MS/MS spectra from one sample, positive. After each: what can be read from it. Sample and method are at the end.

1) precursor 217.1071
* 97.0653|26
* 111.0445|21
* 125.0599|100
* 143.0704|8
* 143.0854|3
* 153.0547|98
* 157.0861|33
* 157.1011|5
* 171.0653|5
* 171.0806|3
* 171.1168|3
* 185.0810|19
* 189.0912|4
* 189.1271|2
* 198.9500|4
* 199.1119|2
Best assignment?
Likely formula C10H16O5 ([M+H]+, ion C10H17O5+). (p = 0.98). Retention time: 306 s.
Peaks:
97.0653 C6H9O+
111.0445 C6H7O2+
125.0599 C7H9O2+ (C3H8O3 lost)
143.0704 C7H11O3+ (C3H6O2 lost)
153.0547 C8H9O3+ (C2H8O2 lost)
157.0861 C8H13O3+ (C2H4O2 lost)
171.0653 C8H11O4+ (C2H6O lost)
185.0810 C9H13O4+ (CH4O lost)
Candidates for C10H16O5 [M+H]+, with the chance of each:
dimethyl 4-oxooctanedioate, COC(=O)CCCC(=O)CCC(=O)OC, p=0.06
dimethyl 3-acetylhexanedioate, COC(=O)CCC(CC(=O)OC)C(C)=O, p=0.04
other, p=0.90

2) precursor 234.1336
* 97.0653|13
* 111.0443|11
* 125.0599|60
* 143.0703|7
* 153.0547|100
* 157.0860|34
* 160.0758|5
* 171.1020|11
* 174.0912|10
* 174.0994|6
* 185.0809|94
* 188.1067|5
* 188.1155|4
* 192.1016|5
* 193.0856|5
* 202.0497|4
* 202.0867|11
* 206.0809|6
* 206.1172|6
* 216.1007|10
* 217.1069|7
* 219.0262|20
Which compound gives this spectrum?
Likely formula C10H16O5 ([M+NH4]+, ion C10H20NO5+). (p = 0.95). Retention time: 307 s.
Peaks:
97.0653 C6H9O+
111.0443 C6H7O2+
125.0599 C7H9O2+
143.0703 C7H11O3+ (C3H9NO2 lost)
153.0547 C8H9O3+ (C2H11NO2 lost)
157.0860 C8H13O3+ (C2H7NO2 lost)
171.1020 C9H15O3+ (CH5NO2 lost)
185.0809 C9H13O4+ (CH7NO lost)
217.1069 C10H17O5+ (NH3 lost)
Candidates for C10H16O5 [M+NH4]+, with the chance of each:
dimethyl 3-acetylhexanedioate, COC(=O)CCC(CC(=O)OC)C(C)=O, p=0.07
dimethyl 4-oxooctanedioate, COC(=O)CCCC(=O)CCC(=O)OC, p=0.04
other, p=0.89

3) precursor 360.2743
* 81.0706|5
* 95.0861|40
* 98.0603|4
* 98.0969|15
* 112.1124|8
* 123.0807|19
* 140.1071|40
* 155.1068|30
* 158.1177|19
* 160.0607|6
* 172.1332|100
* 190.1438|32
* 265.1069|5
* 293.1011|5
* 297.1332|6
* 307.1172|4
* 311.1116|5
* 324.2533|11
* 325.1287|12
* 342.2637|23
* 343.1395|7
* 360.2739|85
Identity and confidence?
Likely formula C19H37NO5 ([M+H]+, ion C19H38NO5+). (p = 0.98). Retention time: 307 s.
Peaks:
81.0706 C6H9+
95.0861 C7H11+
98.0969 C6H12N+
112.1124 C7H14N+
123.0807 C8H11O+
140.1071 C8H14NO+
155.1068 C9H15O2+
158.1177 C8H16NO2+
160.0607 C6H10NO4+
172.1332 C9H18NO2+
190.1438 C9H20NO3+
324.2533 C19H34NO3+ (2 H2O lost)
342.2637 C19H36NO4+ (H2O lost)
360.2739 C19H38NO5+ precursor

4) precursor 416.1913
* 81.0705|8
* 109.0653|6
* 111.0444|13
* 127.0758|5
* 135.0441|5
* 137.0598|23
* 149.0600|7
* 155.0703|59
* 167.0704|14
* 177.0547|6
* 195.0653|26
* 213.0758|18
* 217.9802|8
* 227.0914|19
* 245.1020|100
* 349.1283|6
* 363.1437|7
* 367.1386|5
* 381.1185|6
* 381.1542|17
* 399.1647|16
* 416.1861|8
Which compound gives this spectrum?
Likely formula C19H26O9 ([M+NH4]+, ion C19H30NO9+). (p = 0.99). Retention time: 309 s.
Peaks:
81.0705 C6H9+
109.0653 C7H9O+
111.0444 C6H7O2+
127.0758 C7H11O2+
135.0441 C8H7O2+
137.0598 C8H9O2+
149.0600 C9H9O2+
155.0703 C8H11O3+
167.0704 C9H11O3+
177.0547 C10H9O3+
195.0653 C10H11O4+
213.0758 C10H13O5+
227.0914 C11H15O5+
245.1020 C11H17O6+
349.1283 C18H21O7+ (CH9NO2 lost)
363.1437 C19H23O7+ (2 H2O + NH3 lost)
367.1386 C18H23O8+ (CH7NO lost)
381.1542 C19H25O8+ (H2O + NH3 lost)
399.1647 C19H27O9+ (NH3 lost)

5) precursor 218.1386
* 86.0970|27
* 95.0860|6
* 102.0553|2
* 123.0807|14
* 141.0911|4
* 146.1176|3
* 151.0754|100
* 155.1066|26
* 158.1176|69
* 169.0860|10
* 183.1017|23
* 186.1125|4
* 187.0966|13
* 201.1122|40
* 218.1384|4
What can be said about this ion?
Ion formula C10H20NO4+; adduct and structure open. (p = 1.00). Retention time: 310 s.
Peaks:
86.0970 C5H12N+
95.0860 C7H11+
123.0807 C8H11O+ (C2H9NO3 lost)
141.0911 C8H13O2+ (C2H7NO2 lost)
151.0754 C9H11O2+ (CH9NO2 lost)
155.1066 C9H15O2+ (CH5NO2 lost)
158.1176 C8H16NO2+ (C2H4O2 lost)
169.0860 C9H13O3+ (CH7NO lost)
183.1017 C10H15O3+ (H2O + NH3 lost)
186.1125 C9H16NO3+ (CH4O lost)
187.0966 C9H15O4+ (CH5N lost)
201.1122 C10H17O4+ (NH3 lost)
218.1384 C10H20NO4+ precursor

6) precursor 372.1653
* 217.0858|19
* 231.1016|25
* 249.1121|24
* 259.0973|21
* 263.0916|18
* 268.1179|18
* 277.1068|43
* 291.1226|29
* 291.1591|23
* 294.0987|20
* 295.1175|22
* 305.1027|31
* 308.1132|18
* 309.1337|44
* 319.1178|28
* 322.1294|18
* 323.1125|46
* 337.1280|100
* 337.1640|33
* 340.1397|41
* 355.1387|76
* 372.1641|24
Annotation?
Ion formula C17H26NO8+; adduct and structure open. (p = 1.00). Retention time: 311 s.
Peaks:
231.1016 C14H15O3+
249.1121 C14H17O4+
259.0973 C15H15O4+
263.0916 C14H15O5+
268.1179 C13H18NO5+
277.1068 C15H17O5+ (C2H9NO3 lost)
291.1226 C16H19O5+ (CH7NO3 lost)
294.0987 C14H16NO6+ (C3H10O2 lost)
295.1175 C15H19O6+ (C2H7NO2 lost)
305.1027 C16H17O6+ (CH9NO2 lost)
308.1132 C15H18NO6+ (C2H8O2 lost)
309.1337 C16H21O6+ (CH5NO2 lost)
319.1178 C17H19O6+ (2 H2O + NH3 lost)
322.1294 C16H20NO6+ (CH6O2 lost)
323.1125 C16H19O7+ (CH7NO lost)
337.1280 C17H21O7+ (H2O + NH3 lost)
340.1397 C16H22NO7+ (CH4O lost)
355.1387 C17H23O8+ (NH3 lost)
372.1641 C17H26NO8+ precursor

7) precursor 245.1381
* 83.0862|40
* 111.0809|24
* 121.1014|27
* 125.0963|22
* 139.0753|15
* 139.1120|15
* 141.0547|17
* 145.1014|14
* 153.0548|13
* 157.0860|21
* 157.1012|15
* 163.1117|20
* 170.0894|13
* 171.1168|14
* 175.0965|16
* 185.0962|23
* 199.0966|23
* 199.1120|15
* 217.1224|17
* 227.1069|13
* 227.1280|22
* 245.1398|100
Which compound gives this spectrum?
Likely formula C12H20O5 ([M+H]+, ion C12H21O5+). (p = 0.83). Retention time: 312 s.
Peaks:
83.0862 C6H11+
111.0809 C7H11O+
121.1014 C9H13+
125.0963 C8H13O+
139.0753 C8H11O2+
139.1120 C9H15O+
141.0547 C7H9O3+
145.1014 C11H13+
157.0860 C8H13O3+ (C4H8O2 lost)
163.1117 C11H15O+ (CH6O4 lost)
175.0965 C8H15O4+ (C4H6O lost)
199.0966 C10H15O4+ (C2H6O lost)
227.1280 C12H19O4+ (H2O lost)
245.1398 C12H21O5+ precursor
Candidates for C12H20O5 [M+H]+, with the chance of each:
O=C(O)CCCCCCC(=O)OCC=CCO (in silico), p=0.19
other, p=0.81

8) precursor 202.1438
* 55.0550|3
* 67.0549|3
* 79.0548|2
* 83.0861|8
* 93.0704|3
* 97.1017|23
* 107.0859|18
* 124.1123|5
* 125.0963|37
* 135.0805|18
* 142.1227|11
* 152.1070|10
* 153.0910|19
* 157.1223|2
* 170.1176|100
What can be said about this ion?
Ion formula C10H20NO3+; adduct and structure open. Likely class: Fatty Acyls. (p = 1.00). Retention time: 314 s.
Peaks:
83.0861 C6H11+
97.1017 C7H13+
107.0859 C8H11+ (C2H9NO3 lost)
124.1123 C8H14N+ (C2H6O3 lost)
125.0963 C8H13O+ (C2H7NO2 lost)
135.0805 C9H11O+ (CH9NO2 lost)
142.1227 C8H16NO+ (C2H4O2 lost)
152.1070 C9H14NO+ (CH6O2 lost)
153.0910 C9H13O2+ (CH7NO lost)
170.1176 C9H16NO2+ (CH4O lost)

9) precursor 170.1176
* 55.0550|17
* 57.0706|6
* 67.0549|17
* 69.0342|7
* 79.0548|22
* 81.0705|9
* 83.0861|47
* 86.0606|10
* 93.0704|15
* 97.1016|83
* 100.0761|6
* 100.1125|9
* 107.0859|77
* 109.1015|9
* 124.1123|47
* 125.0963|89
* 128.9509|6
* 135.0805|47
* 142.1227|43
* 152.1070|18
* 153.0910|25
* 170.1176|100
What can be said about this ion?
Ion formula C9H16NO2+; adduct and structure open. Possibly formed in the source. (p = 1.00) Possibly an in-source product of scan 8. Retention time: 314 s.
Peaks:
55.0550 C4H7+
57.0706 C4H9+
67.0549 C5H7+
69.0342 C4H5O+
79.0548 C6H7+ (C3H9NO2 lost)
81.0705 C6H9+ (C3H7NO2 lost)
83.0861 C6H11+ (C3H5NO2 lost)
86.0606 C4H8NO+ (C5H8O lost)
93.0704 C7H9+ (C2H7NO2 lost)
97.1016 C7H13+ (C2H3NO2 lost)
100.0761 C5H10NO+ (C4H6O lost)
100.1125 C6H14N+ (C3H2O2 lost)
107.0859 C8H11+ (CH5NO2 lost)
109.1015 C8H13+ (CH3NO2 lost)
124.1123 C8H14N+ (CH2O2 lost)
125.0963 C8H13O+ (CH3NO lost)
135.0805 C9H11O+ (H2O + NH3 lost)
142.1227 C8H16NO+ (CO lost)
152.1070 C9H14NO+ (H2O lost)
153.0910 C9H13O2+ (NH3 lost)
170.1176 C9H16NO2+ precursor

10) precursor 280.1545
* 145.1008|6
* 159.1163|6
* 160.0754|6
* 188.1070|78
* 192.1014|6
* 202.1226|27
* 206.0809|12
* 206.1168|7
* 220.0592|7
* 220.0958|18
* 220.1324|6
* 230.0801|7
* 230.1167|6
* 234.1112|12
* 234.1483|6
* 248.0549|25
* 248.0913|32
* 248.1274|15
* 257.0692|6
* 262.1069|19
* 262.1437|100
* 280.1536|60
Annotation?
Ion formula C15H22NO4+; adduct and structure open. (p = 0.98). Retention time: 314 s.
Peaks:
145.1008 C11H13+
159.1163 C12H15+
160.0754 C10H10NO+
188.1070 C12H14NO+ (C3H8O3 lost)
192.1014 C11H14NO2+ (C4H8O2 lost)
202.1226 C13H16NO+ (C2H6O3 lost)
206.0809 C11H12NO3+ (C4H10O lost)
262.1437 C15H20NO3+ (H2O lost)
280.1536 C15H22NO4+ precursor

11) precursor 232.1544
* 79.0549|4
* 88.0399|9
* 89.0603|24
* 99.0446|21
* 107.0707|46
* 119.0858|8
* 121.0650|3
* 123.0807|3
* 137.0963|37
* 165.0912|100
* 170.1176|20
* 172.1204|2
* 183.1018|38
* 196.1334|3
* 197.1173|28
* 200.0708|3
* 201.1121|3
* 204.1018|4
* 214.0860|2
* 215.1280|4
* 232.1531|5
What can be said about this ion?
Ion formula C11H22NO4+; adduct and structure open. (p = 1.00). Retention time: 317 s.
Peaks:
89.0603 C4H9O2+
99.0446 C5H7O2+
107.0707 C4H11O3+
119.0858 C9H11+
137.0963 C9H13O+ (C2H9NO3 lost)
165.0912 C10H13O2+ (CH9NO2 lost)
170.1176 C9H16NO2+ (C2H6O2 lost)
183.1018 C10H15O3+ (CH7NO lost)
197.1173 C11H17O3+ (H2O + NH3 lost)
232.1531 C11H22NO4+ precursor

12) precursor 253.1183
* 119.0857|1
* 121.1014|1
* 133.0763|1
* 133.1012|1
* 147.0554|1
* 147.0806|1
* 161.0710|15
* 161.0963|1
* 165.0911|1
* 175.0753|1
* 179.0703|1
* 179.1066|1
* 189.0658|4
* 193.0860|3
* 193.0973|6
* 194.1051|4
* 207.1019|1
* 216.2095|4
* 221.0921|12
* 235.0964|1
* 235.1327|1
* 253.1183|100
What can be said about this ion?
Likely formula C12H16N2O4 ([M+H]+, ion C12H17N2O4+). (p = 0.97). Retention time: 318 s.
Peaks:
121.1014 C9H13+
133.0763 C8H9N2+
133.1012 C10H13+
147.0554 C8H7N2O+
147.0806 C10H11O+
161.0710 C9H9N2O+ (C3H8O3 lost)
165.0911 C10H13O2+ (C2H4N2O2 lost)
175.0753 C11H11O2+ (CH6N2O2 lost)
179.0703 C10H11O3+ (C2H6N2O lost)
189.0658 C10H9N2O2+ (C2H8O2 lost)
193.0860 C11H13O3+ (CH4N2O lost)
193.0973 C10H13N2O2+ (C2H4O2 lost)
194.1051 C10H14N2O2+•
221.0921 C11H13N2O3+ (CH4O lost)
253.1183 C12H17N2O4+ precursor

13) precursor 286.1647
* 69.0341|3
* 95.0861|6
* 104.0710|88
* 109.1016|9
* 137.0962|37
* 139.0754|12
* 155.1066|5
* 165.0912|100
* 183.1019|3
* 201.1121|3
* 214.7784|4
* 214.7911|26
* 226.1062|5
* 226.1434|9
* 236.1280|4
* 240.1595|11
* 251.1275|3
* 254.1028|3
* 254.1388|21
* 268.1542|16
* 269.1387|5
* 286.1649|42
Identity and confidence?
Ion formula C14H24NO5+; adduct and structure open. (p = 0.99). Retention time: 319 s.
Peaks:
95.0861 C7H11+
104.0710 C4H10NO2+
109.1016 C8H13+
137.0962 C9H13O+
139.0754 C8H11O2+
155.1066 C9H15O2+
165.0912 C10H13O2+
226.1434 C12H20NO3+ (C2H4O2 lost)
240.1595 C13H22NO3+ (CH2O2 lost)
254.1388 C13H20NO4+ (CH4O lost)
268.1542 C14H22NO4+ (H2O lost)
269.1387 C14H21O5+ (NH3 lost)
286.1649 C14H24NO5+ precursor

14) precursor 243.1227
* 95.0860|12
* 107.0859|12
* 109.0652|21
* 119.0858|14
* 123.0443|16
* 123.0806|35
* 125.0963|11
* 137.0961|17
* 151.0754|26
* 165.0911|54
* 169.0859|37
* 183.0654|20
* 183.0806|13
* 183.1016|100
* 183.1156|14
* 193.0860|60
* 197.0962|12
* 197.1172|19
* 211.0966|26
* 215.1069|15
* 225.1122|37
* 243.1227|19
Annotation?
Likely formula C12H18O5 ([M+H]+, ion C12H19O5+). (p = 0.86). Retention time: 321 s.
Peaks:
95.0860 C7H11+
107.0859 C8H11+
109.0652 C7H9O+
119.0858 C9H11+
123.0443 C7H7O2+
123.0806 C8H11O+
125.0963 C8H13O+
137.0961 C9H13O+
151.0754 C9H11O2+ (C3H8O3 lost)
165.0911 C10H13O2+ (C2H6O3 lost)
169.0859 C9H13O3+ (C3H6O2 lost)
183.0654 C9H11O4+ (C3H8O lost)
183.1016 C10H15O3+ (C2H4O2 lost)
193.0860 C11H13O3+ (CH6O2 lost)
197.1172 C11H17O3+ (CH2O2 lost)
211.0966 C11H15O4+ (CH4O lost)
225.1122 C12H17O4+ (H2O lost)
243.1227 C12H19O5+ precursor

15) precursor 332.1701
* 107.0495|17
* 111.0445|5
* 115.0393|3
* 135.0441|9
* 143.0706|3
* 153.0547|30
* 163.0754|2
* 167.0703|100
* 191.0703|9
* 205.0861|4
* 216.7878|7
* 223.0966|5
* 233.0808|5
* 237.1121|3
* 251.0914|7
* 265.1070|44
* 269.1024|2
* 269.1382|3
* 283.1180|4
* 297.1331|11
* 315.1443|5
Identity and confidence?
Likely formula C15H22O7 ([M+NH4]+, ion C15H26NO7+). (p = 0.99). Retention time: 322 s.
Peaks:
107.0495 C7H7O+
111.0445 C6H7O2+
135.0441 C8H7O2+
153.0547 C8H9O3+
167.0703 C9H11O3+
205.0861 C12H13O3+
223.0966 C12H15O4+
233.0808 C13H13O4+ (C2H13NO3 lost)
251.0914 C13H15O5+ (C2H11NO2 lost)
265.1070 C14H17O5+ (CH9NO2 lost)
283.1180 C14H19O6+ (CH7NO lost)
297.1331 C15H21O6+ (H2O + NH3 lost)
315.1443 C15H23O7+ (NH3 lost)

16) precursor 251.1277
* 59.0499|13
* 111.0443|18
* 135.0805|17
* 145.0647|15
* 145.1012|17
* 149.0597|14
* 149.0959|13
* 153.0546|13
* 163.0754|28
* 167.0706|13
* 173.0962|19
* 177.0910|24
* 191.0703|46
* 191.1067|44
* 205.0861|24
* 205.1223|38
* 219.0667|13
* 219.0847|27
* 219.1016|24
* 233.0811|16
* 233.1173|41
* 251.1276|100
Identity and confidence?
Ion formula C14H19O4+; adduct and structure open. (p = 1.00). Retention time: 323 s.
Peaks:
59.0499 C3H7O+
111.0443 C6H7O2+
135.0805 C9H11O+
145.0647 C10H9O+
145.1012 C11H13+
149.0597 C9H9O2+
149.0959 C10H13O+
153.0546 C8H9O3+ (C6H10O lost)
163.0754 C10H11O2+ (C4H8O2 lost)
167.0706 C9H11O3+ (C5H8O lost)
173.0962 C12H13O+ (C2H6O3 lost)
177.0910 C11H13O2+ (C3H6O2 lost)
191.0703 C11H11O3+ (C3H8O lost)
191.1067 C12H15O2+ (C2H4O2 lost)
205.0861 C12H13O3+ (C2H6O lost)
205.1223 C13H17O2+ (CH2O2 lost)
219.1016 C13H15O3+ (CH4O lost)
233.1173 C14H17O3+ (H2O lost)
251.1276 C14H19O4+ precursor

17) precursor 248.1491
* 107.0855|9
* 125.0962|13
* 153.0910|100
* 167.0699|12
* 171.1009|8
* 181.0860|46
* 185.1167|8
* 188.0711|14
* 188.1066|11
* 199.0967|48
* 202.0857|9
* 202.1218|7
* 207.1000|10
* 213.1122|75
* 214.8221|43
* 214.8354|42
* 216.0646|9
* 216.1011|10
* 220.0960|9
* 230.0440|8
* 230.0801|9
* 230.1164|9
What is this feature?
Likely formula C11H18O5 ([M+NH4]+, ion C11H22NO5+). (p = 0.97). Retention time: 324 s.
Peaks:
107.0855 C8H11+
125.0962 C8H13O+
153.0910 C9H13O2+ (C2H9NO3 lost)
167.0699 C9H11O3+ (C2H11NO2 lost)
181.0860 C10H13O3+ (CH9NO2 lost)
185.1167 C10H17O3+ (CH5NO2 lost)
199.0967 C10H15O4+ (CH7NO lost)
213.1122 C11H17O4+ (H2O + NH3 lost)

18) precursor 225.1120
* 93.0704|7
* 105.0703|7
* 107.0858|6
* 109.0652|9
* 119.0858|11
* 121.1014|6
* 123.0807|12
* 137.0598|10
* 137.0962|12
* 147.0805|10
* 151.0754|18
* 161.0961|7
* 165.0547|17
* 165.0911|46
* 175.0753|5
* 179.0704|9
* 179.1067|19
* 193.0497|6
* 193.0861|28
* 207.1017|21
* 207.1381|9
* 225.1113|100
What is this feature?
Ion formula C12H17O4+; adduct and structure open. (p = 1.00). Retention time: 324 s.
Peaks:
93.0704 C7H9+
105.0703 C8H9+
107.0858 C8H11+
109.0652 C7H9O+
119.0858 C9H11+
121.1014 C9H13+
123.0807 C8H11O+
137.0598 C8H9O2+ (C4H8O2 lost)
137.0962 C9H13O+ (C3H4O3 lost)
147.0805 C10H11O+ (C2H6O3 lost)
151.0754 C9H11O2+ (C3H6O2 lost)
161.0961 C11H13O+ (CH2O2 + H2O lost)
165.0547 C9H9O3+ (C3H8O lost)
165.0911 C10H13O2+ (C2H4O2 lost)
175.0753 C11H11O2+ (CH6O2 lost)
179.0704 C10H11O3+ (C2H6O lost)
179.1067 C11H15O2+ (CH2O2 lost)
193.0861 C11H13O3+ (CH4O lost)
207.1017 C12H15O3+ (H2O lost)
225.1113 C12H17O4+ precursor

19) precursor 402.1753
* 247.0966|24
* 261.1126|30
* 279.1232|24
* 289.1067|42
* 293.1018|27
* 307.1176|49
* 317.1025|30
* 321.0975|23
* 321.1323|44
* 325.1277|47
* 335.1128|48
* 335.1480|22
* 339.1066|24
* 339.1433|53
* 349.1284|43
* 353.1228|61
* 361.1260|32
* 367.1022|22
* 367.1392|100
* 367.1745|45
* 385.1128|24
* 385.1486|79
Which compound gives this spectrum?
Likely formula C18H24O9 ([M+NH4]+, ion C18H28NO9+). (p = 0.95). Retention time: 325 s.
Peaks:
261.1126 C15H17O4+
279.1232 C15H19O5+
293.1018 C15H17O6+
307.1176 C16H19O6+ (C2H9NO3 lost)
317.1025 C17H17O6+ (CH11NO3 lost)
321.0975 C16H17O7+ (C2H11NO2 lost)
335.1128 C17H19O7+ (CH9NO2 lost)
349.1284 C18H21O7+ (2 H2O + NH3 lost)
353.1228 C17H21O8+ (CH7NO lost)
367.1392 C18H23O8+ (H2O + NH3 lost)

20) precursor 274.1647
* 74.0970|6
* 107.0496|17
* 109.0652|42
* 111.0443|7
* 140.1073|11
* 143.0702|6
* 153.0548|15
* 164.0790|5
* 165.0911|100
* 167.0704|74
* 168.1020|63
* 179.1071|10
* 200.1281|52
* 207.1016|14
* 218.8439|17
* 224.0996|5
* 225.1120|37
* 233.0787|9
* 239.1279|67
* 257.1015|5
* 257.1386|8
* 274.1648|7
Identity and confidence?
Ion formula C13H24NO5+; adduct and structure open. (p = 0.97). Retention time: 327 s.
Peaks:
107.0496 C7H7O+
109.0652 C7H9O+
111.0443 C6H7O2+
143.0702 C7H11O3+
165.0911 C10H13O2+
168.1020 C9H14NO2+
179.1071 C11H15O2+ (C2H9NO3 lost)
200.1281 C10H18NO3+ (C3H6O2 lost)
207.1016 C12H15O3+ (CH9NO2 lost)
225.1120 C12H17O4+ (CH7NO lost)
239.1279 C13H19O4+ (H2O + NH3 lost)
257.1386 C13H21O5+ (NH3 lost)
274.1648 C13H24NO5+ precursor

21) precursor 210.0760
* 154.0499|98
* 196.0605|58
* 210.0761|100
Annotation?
Ion formula C10H12NO4+; adduct and structure open. (p = 0.99). Retention time: 327 s.
Peaks:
154.0499 C7H8NO3+ (C3H4O lost)
196.0605 C9H10NO4+ (CH2 lost)
210.0761 C10H12NO4+ precursor

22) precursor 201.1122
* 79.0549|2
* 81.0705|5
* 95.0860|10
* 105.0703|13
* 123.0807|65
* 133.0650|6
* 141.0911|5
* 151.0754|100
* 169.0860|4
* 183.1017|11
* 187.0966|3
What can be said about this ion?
Ion formula C10H17O4+; adduct and structure open. (p = 1.00). Retention time: 328 s.
Peaks:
81.0705 C6H9+
95.0860 C7H11+
105.0703 C8H9+ (C2H8O4 lost)
123.0807 C8H11O+ (C2H6O3 lost)
133.0650 C9H9O+ (CH8O3 lost)
141.0911 C8H13O2+ (C2H4O2 lost)
151.0754 C9H11O2+ (CH6O2 lost)
183.1017 C10H15O3+ (H2O lost)

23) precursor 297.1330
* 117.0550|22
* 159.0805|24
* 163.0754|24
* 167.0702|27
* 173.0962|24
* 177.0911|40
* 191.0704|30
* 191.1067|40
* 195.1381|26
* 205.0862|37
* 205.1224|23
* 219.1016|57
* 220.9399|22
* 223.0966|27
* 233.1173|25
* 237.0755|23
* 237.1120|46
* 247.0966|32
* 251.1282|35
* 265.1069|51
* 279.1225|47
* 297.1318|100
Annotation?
No annotation. Retention time: 329 s.

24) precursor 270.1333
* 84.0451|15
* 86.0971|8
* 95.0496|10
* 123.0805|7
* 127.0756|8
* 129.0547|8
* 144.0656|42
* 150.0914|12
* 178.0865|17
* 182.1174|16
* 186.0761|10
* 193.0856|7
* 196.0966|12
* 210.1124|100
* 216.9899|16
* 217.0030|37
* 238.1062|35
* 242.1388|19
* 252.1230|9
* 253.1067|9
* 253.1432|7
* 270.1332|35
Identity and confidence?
Ion formula C13H20NO5+; adduct and structure open. (p = 0.99). Retention time: 331 s.
Peaks:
84.0451 C4H6NO+
86.0971 C5H12N+
95.0496 C6H7O+
123.0805 C8H11O+
127.0756 C7H11O2+
129.0547 C6H9O3+
144.0656 C6H10NO3+
150.0914 C9H12NO+
178.0865 C10H12NO2+ (C3H8O3 lost)
182.1174 C10H16NO2+ (C3H4O3 lost)
186.0761 C8H12NO4+ (C5H8O lost)
193.0856 C11H13O3+ (C2H7NO2 lost)
196.0966 C10H14NO3+ (C3H6O2 lost)
210.1124 C11H16NO3+ (C2H4O2 lost)
242.1388 C12H20NO4+ (CO lost)
252.1230 C13H18NO4+ (H2O lost)
253.1067 C13H17O5+ (NH3 lost)
270.1332 C13H20NO5+ precursor

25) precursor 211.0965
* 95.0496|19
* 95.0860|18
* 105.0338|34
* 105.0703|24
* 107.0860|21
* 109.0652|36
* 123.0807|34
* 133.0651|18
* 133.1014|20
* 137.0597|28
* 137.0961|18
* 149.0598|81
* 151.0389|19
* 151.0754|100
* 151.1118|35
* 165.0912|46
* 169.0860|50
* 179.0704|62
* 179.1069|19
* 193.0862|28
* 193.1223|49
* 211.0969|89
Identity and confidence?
Ion formula C11H15O4+; adduct and structure open. (p = 1.00). Retention time: 332 s.
Peaks:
95.0496 C6H7O+
95.0860 C7H11+
105.0338 C7H5O+
105.0703 C8H9+
107.0860 C8H11+
109.0652 C7H9O+
123.0807 C8H11O+ (C3H4O3 lost)
133.0651 C9H9O+ (C2H6O3 lost)
133.1014 C10H13+ (CH2O4 lost)
137.0597 C8H9O2+ (C3H6O2 lost)
137.0961 C9H13O+ (C2H2O3 lost)
149.0598 C9H9O2+ (C2H6O2 lost)
151.0389 C8H7O3+ (C3H8O lost)
151.0754 C9H11O2+ (C2H4O2 lost)
165.0912 C10H13O2+ (CH2O2 lost)
169.0860 C9H13O3+ (C2H2O lost)
179.0704 C10H11O3+ (CH4O lost)
193.0862 C11H13O3+ (H2O lost)
211.0969 C11H15O4+ precursor

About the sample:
Source given for the study: environmental samples
Preparation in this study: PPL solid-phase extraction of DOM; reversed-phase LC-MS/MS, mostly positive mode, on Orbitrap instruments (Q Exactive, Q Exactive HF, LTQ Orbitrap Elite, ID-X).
This injection: material: algae extract 15% in marine DOM; method: laboratory 8; extract: PPL solid-phase extraction
Project: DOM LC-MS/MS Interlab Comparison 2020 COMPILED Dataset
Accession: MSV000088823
